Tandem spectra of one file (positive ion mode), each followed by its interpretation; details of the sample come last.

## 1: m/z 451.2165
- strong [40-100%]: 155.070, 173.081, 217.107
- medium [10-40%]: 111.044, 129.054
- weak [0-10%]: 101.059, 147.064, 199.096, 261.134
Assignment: Likely formula C20H34O11 ([M+H]+, ion C20H35O11+). RT = 563 s.
Assigned peaks: 101.059 C5H9O2+ | 111.044 C6H7O2+ | 129.054 C6H9O3+ | 155.070 C8H11O3+ | 173.081 C8H13O4+ | 199.096 C10H15O4+ | 217.107 C10H17O5+
Possible structures for C20H34O11 [M+H]+ (probability): 0.08 O=C(O)CCCCC(=O)OCCOCCOC(=O)CCCCC(=O)OCCOCCO (in silico) | 0.06 O=C(CCCCC(=O)OCCOCCOC(=O)CCCCC(=O)OCCO)OCCO (in silico) | 0.86 none of these

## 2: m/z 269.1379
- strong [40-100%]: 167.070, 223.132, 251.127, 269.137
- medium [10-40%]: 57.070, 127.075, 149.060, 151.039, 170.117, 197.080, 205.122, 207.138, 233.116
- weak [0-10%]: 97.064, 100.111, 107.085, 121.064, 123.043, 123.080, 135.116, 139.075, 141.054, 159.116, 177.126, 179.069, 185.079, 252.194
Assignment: Ion formula C14H21O5+; adduct and structure open. RT = 588 s.
Assigned peaks: 57.070 C4H9+ | 97.064 C6H9O+ | 107.085 C8H11+ | 121.064 C8H9O+ | 123.043 C7H7O2+ | 123.080 C8H11O+ | 127.075 C7H11O2+ | 135.116 C10H15+ | 139.075 C8H11O2+ | 141.054 C7H9O3+ | 149.060 C9H9O2+ | 151.039 C8H7O3+ | 159.116 C12H15+ | 167.070 C9H11O3+ | 177.126 C12H17O+ loss of C2H4O4 | 179.069 C10H11O3+ loss of C4H10O2 | 197.080 C10H13O4+ loss of C4H8O | 205.122 C13H17O2+ loss of CH2O2 + H2O | 207.138 C13H19O2+ loss of CH2O3 | 223.132 C13H19O3+ loss of CH2O2 | 233.116 C14H17O3+ loss of 2 H2O | 251.127 C14H19O4+ loss of H2O | 269.137 C14H21O5+ (precursor)

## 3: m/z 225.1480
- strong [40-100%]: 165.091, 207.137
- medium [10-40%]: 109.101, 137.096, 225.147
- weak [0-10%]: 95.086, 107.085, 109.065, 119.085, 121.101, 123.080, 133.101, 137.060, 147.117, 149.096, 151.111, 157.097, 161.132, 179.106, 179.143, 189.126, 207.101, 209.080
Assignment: Likely formula C13H20O3 ([M+H]+, ion C13H21O3+). RT = 632 s.
Assigned peaks: 95.086 C7H11+ | 107.085 C8H11+ | 109.065 C7H9O+ | 109.101 C8H13+ | 119.085 C9H11+ | 121.101 C9H13+ | 123.080 C8H11O+ | 133.101 C10H13+ loss of C3H8O3 | 137.060 C8H9O2+ loss of C5H12O | 137.096 C9H13O+ loss of C4H8O2 | 147.117 C11H15+ loss of C2H6O3 | 149.096 C10H13O+ loss of C3H8O2 | 151.111 C10H15O+ loss of C3H6O2 | 161.132 C12H17+ loss of CH2O2 + H2O | 165.091 C10H13O2+ loss of C3H8O | 179.106 C11H15O2+ loss of C2H6O | 179.143 C12H19O+ loss of CH2O2 | 189.126 C13H17O+ loss of 2 H2O | 207.137 C13H19O2+ loss of H2O | 225.147 C13H21O3+ (precursor)

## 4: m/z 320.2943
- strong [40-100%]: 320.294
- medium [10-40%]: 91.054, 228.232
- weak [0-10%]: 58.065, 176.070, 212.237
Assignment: Likely formula C21H38NO ([M]+, ion C21H38NO+). Class: Benzene and substituted derivatives. RT = 640 s.
Assigned peaks: 58.065 C3H8N+ | 91.054 C7H7+ | 212.237 C14H30N+ | 228.232 C14H30NO+ loss of C7H8 | 320.294 C21H38NO+ (precursor)
Possible structures for C21H38NO [M]+ (probability): 0.48 benzyl-(12-hydroxydodecyl)-dimethylazanium, C[N+](C)(CCCCCCCCCCCCO)Cc1ccccc1 | 0.12 benzyl-(2-hydroxydodecyl)-dimethylazanium, CCCCCCCCCCC(O)C[N+](C)(C)Cc1ccccc1 | 0.10 benzyl-(11-hydroxydodecyl)-dimethylazanium, CC(O)CCCCCCCCCC[N+](C)(C)Cc1ccccc1 | 0.30 none of these

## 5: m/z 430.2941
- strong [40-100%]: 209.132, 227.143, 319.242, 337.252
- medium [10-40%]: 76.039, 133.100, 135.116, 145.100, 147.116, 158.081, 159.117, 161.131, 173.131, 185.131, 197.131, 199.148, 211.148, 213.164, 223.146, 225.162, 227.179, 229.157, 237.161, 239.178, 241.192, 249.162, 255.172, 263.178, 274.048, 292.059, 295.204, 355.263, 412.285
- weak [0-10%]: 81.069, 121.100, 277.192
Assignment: Ion formula C26H40NO4+; adduct and structure open. Class: Steroids and steroid derivatives. RT = 646 s.
Assigned peaks: 76.039 C2H6NO2+ | 81.069 C6H9+ | 121.100 C9H13+ | 133.100 C10H13+ | 135.116 C10H15+ | 145.100 C11H13+ | 147.116 C11H15+ | 158.081 C7H12NO3+ | 159.117 C12H15+ | 161.131 C12H17+ | 185.131 C14H17+ | 197.131 C15H17+ | 199.148 C15H19+ | 209.132 C16H17+ | 211.148 C16H19+ | 213.164 C16H21+ | 227.143 C16H19O+ | 227.179 C17H23+ | 319.242 C24H31+ | 337.252 C24H33O+ loss of C2H7NO3 | 355.263 C24H35O2+ loss of C2H5NO2 | 412.285 C26H38NO3+ loss of H2O

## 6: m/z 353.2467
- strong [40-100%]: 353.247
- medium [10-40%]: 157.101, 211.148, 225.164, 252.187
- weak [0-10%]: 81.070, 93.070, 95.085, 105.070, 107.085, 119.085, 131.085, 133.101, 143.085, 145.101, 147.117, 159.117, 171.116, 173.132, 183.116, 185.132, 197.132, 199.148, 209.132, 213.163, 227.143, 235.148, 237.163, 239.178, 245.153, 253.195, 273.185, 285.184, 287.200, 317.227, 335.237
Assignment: Ion formula C24H33O2+; adduct and structure open. Class: Steroids and steroid derivatives. RT = 650 s.
Assigned peaks: 81.070 C6H9+ | 93.070 C7H9+ | 95.085 C7H11+ | 105.070 C8H9+ | 107.085 C8H11+ | 119.085 C9H11+ | 131.085 C10H11+ | 133.101 C10H13+ | 143.085 C11H11+ | 145.101 C11H13+ | 147.117 C11H15+ | 157.101 C12H13+ | 159.117 C12H15+ | 171.116 C13H15+ | 173.132 C13H17+ | 183.116 C14H15+ | 185.132 C14H17+ | 197.132 C15H17+ | 199.148 C15H19+ | 209.132 C16H17+ | 211.148 C16H19+ | 213.163 C16H21+ | 225.164 C17H21+ | 227.143 C16H19O+ | 235.148 C18H19+ | 237.163 C18H21+ | 239.178 C18H23+ | 245.153 C16H21O2+ | 252.187 C19H24+• | 253.195 C19H25+ | 273.185 C18H25O2+ loss of C6H8 | 285.184 C19H25O2+ loss of C5H8 | 287.200 C19H27O2+ loss of C5H6 | 353.247 C24H33O2+ (precursor)

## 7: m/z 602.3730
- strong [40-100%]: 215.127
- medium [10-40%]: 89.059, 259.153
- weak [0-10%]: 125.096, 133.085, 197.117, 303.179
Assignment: Likely formula C27H52O13 ([M+NH4]+, ion C27H56NO13+). RT = 662 s.
Assigned peaks: 89.059 C4H9O2+ | 125.096 C8H13O+ | 133.085 C6H13O3+ | 197.117 C11H17O3+ | 215.127 C11H19O4+ | 259.153 C13H23O5+ | 303.179 C15H27O6+
Possible structures for C27H52O13 [M+NH4]+ (probability): 0.15 O=C(O)CCCCCCCC(=O)OCCOCCOCCOCCOCCOCCOCCOCCOCCO (in silico) | 0.07 O=C(CCCCCCCC(=O)OCCOCCOCCOCCOCCO)OCCOCCOCCOCCO (in silico) | 0.78 none of these

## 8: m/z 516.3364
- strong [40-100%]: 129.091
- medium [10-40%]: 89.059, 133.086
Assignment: Likely formula C23H46O11 ([M+NH4]+, ion C23H50NO11+). RT = 667 s.
Assigned peaks: 89.059 C4H9O2+ | 129.091 C7H13O2+ | 133.086 C6H13O3+

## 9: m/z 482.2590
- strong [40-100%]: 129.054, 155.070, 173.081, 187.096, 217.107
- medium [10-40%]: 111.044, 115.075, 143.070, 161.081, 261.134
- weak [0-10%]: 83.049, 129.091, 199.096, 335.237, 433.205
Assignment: Likely formula C21H36O11 ([M+NH4]+, ion C21H40NO11+). RT = 679 s.
Assigned peaks: 83.049 C5H7O+ | 111.044 C6H7O2+ | 115.075 C6H11O2+ | 129.054 C6H9O3+ | 129.091 C7H13O2+ | 143.070 C7H11O3+ | 155.070 C8H11O3+ | 161.081 C7H13O4+ | 173.081 C8H13O4+ | 187.096 C9H15O4+ | 199.096 C10H15O4+ | 217.107 C10H17O5+ | 433.205 C20H33O10+ loss of CH7NO

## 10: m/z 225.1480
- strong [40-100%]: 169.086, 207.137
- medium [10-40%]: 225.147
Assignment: Likely formula C13H20O3 ([M+H]+, ion C13H21O3+). RT = 683 s.
Assigned peaks: 169.086 C9H13O3+ loss of C4H8 | 207.137 C13H19O2+ loss of H2O | 225.147 C13H21O3+ (precursor)

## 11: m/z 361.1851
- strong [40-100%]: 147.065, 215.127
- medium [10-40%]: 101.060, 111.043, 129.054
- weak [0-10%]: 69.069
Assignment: Ion formula C17H29O8+; adduct and structure open. Class: Carboxylic acids and derivatives. RT = 690 s.
Assigned peaks: 69.069 C5H9+ | 101.060 C5H9O2+ | 111.043 C6H7O2+ | 129.054 C6H9O3+ | 147.065 C6H11O4+ | 215.127 C11H19O4+

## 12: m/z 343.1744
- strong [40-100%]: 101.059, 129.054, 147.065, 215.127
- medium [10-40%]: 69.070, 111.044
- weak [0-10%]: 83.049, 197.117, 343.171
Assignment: Ion formula C17H27O7+; adduct and structure open. RT = 694 s.
Assigned peaks: 69.070 C5H9+ | 83.049 C5H7O+ | 101.059 C5H9O2+ | 111.044 C6H7O2+ | 129.054 C6H9O3+ | 147.065 C6H11O4+ | 197.117 C11H17O3+ | 215.127 C11H19O4+ | 343.171 C17H27O7+ (precursor)

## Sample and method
Acquired on: Q Exactive
Study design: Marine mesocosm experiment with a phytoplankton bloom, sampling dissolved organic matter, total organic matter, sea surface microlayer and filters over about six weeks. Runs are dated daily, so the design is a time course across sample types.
Sample metadata: run type: blank
Study: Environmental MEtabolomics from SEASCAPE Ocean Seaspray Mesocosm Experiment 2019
